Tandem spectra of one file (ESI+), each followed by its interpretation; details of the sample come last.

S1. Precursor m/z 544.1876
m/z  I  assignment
60.045  9  C2H6NO+
70.065  3
88.039  9  C3H6NO2+
102.055  4
106.050  72  C3H8NO3+
127.039  6  C6H7O3+
130.050  19  C5H8NO3+
145.049  5  C6H9O4+
148.060  100  C5H10NO4+
235.081  2
What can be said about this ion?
Tentative composition C20H34NO16+. RT = 0.4 min

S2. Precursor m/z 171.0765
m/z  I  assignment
72.045  6  C3H6NO+ (loss of C4H5NO2)
72.081  5  C4H10N+ (loss of C3HNO3)
84.081  4  C5H10N+ (loss of C2HNO3)
85.040  4  C3H5N2O+ (loss of C4H6O2)
86.097  11
88.953  5
89.071  8  C3H9N2O+ (loss of C4H2O2)
97.040  11  C4H5N2O+ (loss of C3H6O2)
98.060  4
100.076  4
117.055  4  C5H9O3+ (loss of C2H2N2)
125.071  72  C6H9N2O+ (loss of CH2O2)
125.107  4
130.966  7
148.977  16
153.066  100  C7H9N2O2+ (loss of H2O)
154.070  4
171.076  4  C7H11N2O3+ (precursor)
Identity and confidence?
The ion is C7H11N2O3+. May be an in-source fragment. RT = 0.5 min

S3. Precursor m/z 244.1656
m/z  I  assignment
70.065  97  C4H8N+
72.081  33  C4H10N+
84.045  24  C4H6NO+
84.081  69  C5H10N+
86.097  100  C5H12N+
99.044  12  C5H7O2+
100.076  19  C5H10NO+
116.070  15  C5H10NO2+
117.055  23  C5H9O3+
127.050  99  C5H7N2O2+
129.102  42  C6H13N2O+
130.086  40  C6H12NO2+
147.113  38  C6H15N2O2+ (loss of C5H7NO)
175.119  19
187.144  26  C9H19N2O2+ (loss of C2H3NO)
197.129  14  C10H17N2O2+ (loss of CH5NO)
198.077  12
244.167  20  C11H22N3O3+ (precursor)
Which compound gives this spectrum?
Likely formula C11H21N3O3 ([M+H]+, ion C11H22N3O3+). Class: Carboxylic acids and derivatives. RT = 0.5 min
